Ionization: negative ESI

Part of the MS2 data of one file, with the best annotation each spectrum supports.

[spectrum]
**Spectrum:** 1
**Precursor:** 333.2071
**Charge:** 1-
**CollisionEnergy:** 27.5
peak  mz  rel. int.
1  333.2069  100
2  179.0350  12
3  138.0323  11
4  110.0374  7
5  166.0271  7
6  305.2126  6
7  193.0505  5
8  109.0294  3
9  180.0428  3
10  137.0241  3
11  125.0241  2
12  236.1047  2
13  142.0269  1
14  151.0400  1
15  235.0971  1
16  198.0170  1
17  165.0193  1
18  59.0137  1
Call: C20H29O4-; most likely C20H30O4 as [M-H]-. No structure assigned. Class: Organooxygen compounds. Confidence 0.99.
Peaks:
333.2069 = C20H29O4- precursor
305.2126 = C19H29O3- (CO lost)
235.0971 = C13H15O4- (C7H14 lost)
193.0505 = C10H9O4-
180.0428 = C9H8O4-•
179.0350 = C9H7O4-
166.0271 = C8H6O4-•
165.0193 = C8H5O4-
151.0400 = C8H7O3-
142.0269 = C6H6O4-•
138.0323 = C7H6O3-•
137.0241 = C7H5O3-
125.0241 = C6H5O3-
110.0374 = C6H6O2-•
109.0294 = C6H5O2-
59.0137 = C2H3O2-
Possible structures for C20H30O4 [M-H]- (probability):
18% CCCCC=CCCCCCCCC1=C(O)C(=O)C(C)=C(O)C1=O (in silico)
6% CCCCC=CCCCCCCCC1=C(O)C(=O)C=C(OC)C1=O
3% CCCCCCC=CCCCCCCC1=C(O)C(=O)C=C(O)C1=O
73% other

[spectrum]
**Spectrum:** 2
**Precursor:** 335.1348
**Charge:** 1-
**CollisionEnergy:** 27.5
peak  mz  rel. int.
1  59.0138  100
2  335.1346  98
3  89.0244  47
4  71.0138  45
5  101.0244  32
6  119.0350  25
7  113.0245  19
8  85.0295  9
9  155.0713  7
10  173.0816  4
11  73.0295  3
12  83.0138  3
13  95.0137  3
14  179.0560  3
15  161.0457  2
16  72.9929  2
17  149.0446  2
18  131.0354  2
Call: C14H23O9-; most likely C14H24O9 as [M-H]-. No structure assigned. Confidence 0.99.
Peaks:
335.1346 = C14H23O9- precursor
173.0816 = C8H13O4-
155.0713 = C8H11O3-
119.0350 = C4H7O4-
113.0245 = C5H5O3-
101.0244 = C4H5O3-
89.0244 = C3H5O3-
85.0295 = C4H5O2-
71.0138 = C3H3O2-
59.0138 = C2H3O2-

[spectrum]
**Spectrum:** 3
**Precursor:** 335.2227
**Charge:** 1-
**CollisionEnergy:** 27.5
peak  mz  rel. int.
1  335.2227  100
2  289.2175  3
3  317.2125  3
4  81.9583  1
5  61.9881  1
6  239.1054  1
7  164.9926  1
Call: Composition C20H31O4-; not identified further. Confidence 0.99.
Peaks:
335.2227 = C20H31O4- precursor
317.2125 = C20H29O3- (H2O lost)
289.2175 = C19H29O2- (CH2O2 lost)

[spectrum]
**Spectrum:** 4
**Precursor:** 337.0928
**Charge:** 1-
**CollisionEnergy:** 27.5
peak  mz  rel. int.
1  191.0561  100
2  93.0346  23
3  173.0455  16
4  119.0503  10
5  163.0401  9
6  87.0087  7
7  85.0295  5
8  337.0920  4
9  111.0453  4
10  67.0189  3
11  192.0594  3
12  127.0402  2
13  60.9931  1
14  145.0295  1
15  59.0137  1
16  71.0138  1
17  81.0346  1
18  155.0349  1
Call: Tentative: 1,3,4-trihydroxy-5-[(E)-3-(4-hydroxyphenyl)prop-2-enoyl]oxycyclohexane-1-carboxylic acid (C16H18O8, [M-H]-), O=C(C=Cc1ccc(O)cc1)OC1CC(O)(C(=O)O)CC(O)C1O, or a close isomer. Belongs to Organic oxygen compounds / Organooxygen compounds.
Peaks:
337.0920 = C16H17O8- precursor
191.0561 = C7H11O6-
173.0455 = C7H9O5-
163.0401 = C9H7O3-
111.0453 = C6H7O2-
93.0346 = C6H5O-

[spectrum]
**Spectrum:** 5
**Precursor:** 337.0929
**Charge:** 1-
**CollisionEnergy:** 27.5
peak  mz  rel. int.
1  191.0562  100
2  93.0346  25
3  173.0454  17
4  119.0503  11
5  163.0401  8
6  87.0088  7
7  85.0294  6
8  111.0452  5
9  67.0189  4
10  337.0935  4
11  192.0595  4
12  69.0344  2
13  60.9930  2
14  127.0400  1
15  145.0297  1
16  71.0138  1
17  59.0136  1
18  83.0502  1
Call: Level 3: C16H18O8 | [M-H]- | 1,3,4-trihydroxy-5-[(E)-3-(4-hydroxyphenyl)prop-2-enoyl]oxycyclohexane-1-carboxylic acid or isomer | O=C(C=Cc1ccc(O)cc1)OC1CC(O)(C(=O)O)CC(O)C1O. (Organic oxygen compounds / Organooxygen compounds).
Peaks:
337.0935 = C16H17O8- precursor
191.0562 = C7H11O6-
173.0454 = C7H9O5-
163.0401 = C9H7O3-
111.0452 = C6H7O2-
93.0346 = C6H5O-
